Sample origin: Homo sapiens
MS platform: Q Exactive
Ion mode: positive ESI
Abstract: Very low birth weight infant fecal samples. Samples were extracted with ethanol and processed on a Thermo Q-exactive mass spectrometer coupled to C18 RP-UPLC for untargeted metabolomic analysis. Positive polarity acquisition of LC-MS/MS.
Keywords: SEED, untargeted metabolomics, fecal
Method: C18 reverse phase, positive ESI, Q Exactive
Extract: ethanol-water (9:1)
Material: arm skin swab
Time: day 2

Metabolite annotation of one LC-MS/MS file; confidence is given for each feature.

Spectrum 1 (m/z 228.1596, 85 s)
  81.070 (int. 30) C6H9+
  93.070 (int. 21) C7H9+
  95.049 (int. 24) C6H7O+
  95.086 (int. 25) C7H11+
  97.065 (int. 20) C6H9O+
  99.044 (int. 29) C5H7O2+
  109.065 (int. 72) C7H9O+
  109.101 (int. 18) C8H13+
  111.081 (int. 20) C7H11O+
  113.964 (int. 23)
  119.086 (int. 16) C9H11+
  123.081 (int. 48)
  125.060 (int. 47) C7H9O2+
  127.076 (int. 26) C7H11O2+
  137.060 (int. 54)
  137.096 (int. 22) C9H13O+ (loss of C3H9NO2)
  147.081 (int. 27) C10H11O+ (loss of C2H11NO2)
  149.096 (int. 22) C10H13O+ (loss of C2H9NO2)
  151.076 (int. 66) C9H11O2+ (loss of C3H11NO)
  155.070 (int. 19) C8H11O3+ (loss of C4H11N)
  165.091 (int. 78) C10H13O2+ (loss of C2H9NO)
  167.071 (int. 45)
  170.082 (int. 18) C8H12NO3+ (loss of C4H10)
  173.082 (int. 16)
  183.102 (int. 100) C10H15O3+ (loss of C2H7N)
  193.086 (int. 45)
  193.122 (int. 22) C12H17O2+ (loss of H2O + NH3)
  211.097 (int. 18)
Annotation: C12H22NO3+; most likely C12H18O3 as [M+NH4]+. No structure assigned. Confidence 0.96.

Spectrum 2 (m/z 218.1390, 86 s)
  71.049 (int. 2)
  81.070 (int. 1)
  93.070 (int. 2)
  95.049 (int. 1)
  95.086 (int. 3)
  97.065 (int. 1)
  99.044 (int. 33) C5H7O2+
  100.047 (int. 2)
  109.101 (int. 1)
  119.086 (int. 3)
  123.081 (int. 8)
  125.060 (int. 4) C7H9O2+ (loss of C3H11NO2)
  127.075 (int. 7) C7H11O2+ (loss of C3H9NO2)
  137.096 (int. 7) C9H13O+ (loss of CH7NO3)
  141.091 (int. 5) C8H13O2+ (loss of C2H7NO2)
  147.081 (int. 3)
  155.107 (int. 14) C9H15O2+ (loss of CH5NO2)
  156.110 (int. 2)
  165.091 (int. 27) C10H13O2+ (loss of 2 H2O + NH3)
  166.095 (int. 3)
  183.102 (int. 100) C10H15O3+ (loss of H2O + NH3)
  184.105 (int. 13)
  201.112 (int. 1)
Annotation: C10H20NO4+; most likely C10H16O4 as [M+NH4]+. No structure assigned. Confidence 0.99.
Structure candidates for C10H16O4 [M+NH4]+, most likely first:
  6,9-dioxo-decanoic acid, CC(=O)CCC(=O)CCCCC(=O)O, p=18%
  not listed, p=82%

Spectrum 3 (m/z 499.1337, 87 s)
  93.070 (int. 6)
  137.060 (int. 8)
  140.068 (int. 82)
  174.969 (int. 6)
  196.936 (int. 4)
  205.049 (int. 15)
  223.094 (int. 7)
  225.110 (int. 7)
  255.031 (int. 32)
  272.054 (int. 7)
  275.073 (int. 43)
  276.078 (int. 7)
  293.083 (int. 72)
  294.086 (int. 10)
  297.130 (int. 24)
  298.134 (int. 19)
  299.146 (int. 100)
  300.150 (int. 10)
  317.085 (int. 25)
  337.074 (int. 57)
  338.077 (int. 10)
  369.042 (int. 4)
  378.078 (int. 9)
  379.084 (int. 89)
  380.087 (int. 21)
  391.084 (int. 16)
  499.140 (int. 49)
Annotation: Unassigned.

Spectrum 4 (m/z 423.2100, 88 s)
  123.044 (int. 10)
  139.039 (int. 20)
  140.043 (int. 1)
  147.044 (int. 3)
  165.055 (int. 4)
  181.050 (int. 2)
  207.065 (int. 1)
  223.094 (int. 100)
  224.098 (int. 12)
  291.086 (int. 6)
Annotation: Not annotated.

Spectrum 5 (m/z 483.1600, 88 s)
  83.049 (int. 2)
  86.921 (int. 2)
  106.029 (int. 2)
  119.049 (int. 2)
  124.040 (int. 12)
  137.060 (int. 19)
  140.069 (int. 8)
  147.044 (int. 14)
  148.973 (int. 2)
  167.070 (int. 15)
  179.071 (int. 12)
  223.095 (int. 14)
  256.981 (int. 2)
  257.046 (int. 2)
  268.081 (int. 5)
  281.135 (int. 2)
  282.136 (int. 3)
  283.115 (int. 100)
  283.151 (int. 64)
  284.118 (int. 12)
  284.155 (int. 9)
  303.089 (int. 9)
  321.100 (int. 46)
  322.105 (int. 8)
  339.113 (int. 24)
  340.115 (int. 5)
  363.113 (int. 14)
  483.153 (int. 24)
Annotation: No annotation.

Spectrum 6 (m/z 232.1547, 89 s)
  71.049 (int. 8) C4H7O+
  81.070 (int. 3)
  83.049 (int. 3)
  87.044 (int. 6) C4H7O2+
  93.070 (int. 2)
  95.049 (int. 4)
  97.029 (int. 3)
  107.049 (int. 9) C7H7O+
  107.086 (int. 3)
  109.065 (int. 6) C7H9O+
  111.044 (int. 4)
  123.081 (int. 2)
  125.060 (int. 4)
  133.101 (int. 6) C10H13+ (loss of CH9NO4)
  137.096 (int. 4) C9H13O+ (loss of C2H9NO3)
  143.086 (int. 3)
  151.112 (int. 3)
  153.055 (int. 2)
  153.091 (int. 3)
  161.096 (int. 18) C11H13O+ (loss of H9NO3)
  162.100 (int. 2)
  171.066 (int. 3)
  172.096 (int. 3)
  179.107 (int. 100) C11H15O2+ (loss of 2 H2O + NH3)
  180.110 (int. 15)
  197.117 (int. 31) C11H17O3+ (loss of H2O + NH3)
  198.121 (int. 4)
  227.023 (int. 2)
Annotation: C11H22NO4+; most likely C11H18O4 as [M+NH4]+. No structure assigned. Confidence 0.99.

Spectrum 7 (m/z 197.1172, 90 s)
  71.050 (int. 42) C4H7O+
  81.070 (int. 11) C6H9+
  85.029 (int. 20) C4H5O2+
  93.070 (int. 13) C7H9+
  95.049 (int. 41) C6H7O+
  95.086 (int. 15) C7H11+
  99.044 (int. 27) C5H7O2+ (loss of C6H10O)
  105.070 (int. 13) C8H9+ (loss of C3H8O3)
  107.049 (int. 36) C7H7O+ (loss of C4H10O2)
  107.085 (int. 10) C8H11+ (loss of C3H6O3)
  109.065 (int. 30) C7H9O+ (loss of C4H8O2)
  109.101 (int. 14) C8H13+ (loss of C3H4O3)
  119.086 (int. 17) C9H11+ (loss of C2H6O3)
  121.065 (int. 15) C8H9O+ (loss of C3H8O2)
  133.101 (int. 30) C10H13+ (loss of CH2O2 + H2O)
  137.060 (int. 19) C8H9O2+ (loss of C3H8O)
  137.096 (int. 36) C9H13O+ (loss of C2H4O2)
  139.076 (int. 11) C8H11O2+ (loss of C3H6O)
  140.071 (int. 35)
  143.086 (int. 13)
  150.055 (int. 11)
  151.076 (int. 11) C9H11O2+ (loss of C2H6O)
  151.112 (int. 18) C10H15O+ (loss of CH2O2)
  161.096 (int. 47) C11H13O+ (loss of 2 H2O)
  178.050 (int. 12)
  179.107 (int. 100) C11H15O2+ (loss of H2O)
  180.111 (int. 13)
  197.116 (int. 10) C11H17O3+ precursor
Annotation: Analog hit: 5-(6-Methyl-6-hydroxyheptyl)furan-2(5H)-one | CC(C)(O)CCCCCC1C=CC(=O)O1 | [M+H-H2O]+ | delta +1.9793 | +O -CH2. (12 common, 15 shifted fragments) That gives C11H17O3+. The link is tentative. Possibly an in-source product of 6.

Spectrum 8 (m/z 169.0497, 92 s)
  68.997 (int. 2)
  81.034 (int. 6) C5H5O+ (loss of C3H4O3)
  81.070 (int. 3)
  98.036 (int. 2)
  109.029 (int. 32) C6H5O2+ (loss of C2H4O2)
  109.065 (int. 5)
  110.032 (int. 2)
  111.008 (int. 4)
  111.044 (int. 3)
  123.081 (int. 1)
  126.031 (int. 21) C6H6O3+•
  141.055 (int. 100) C7H9O3+ (loss of CO)
  142.058 (int. 8)
  154.026 (int. 5)
  169.050 (int. 54) C8H9O4+ precursor
Annotation: Ion formula C8H9O4+; adduct and structure open. Confidence 1.00.
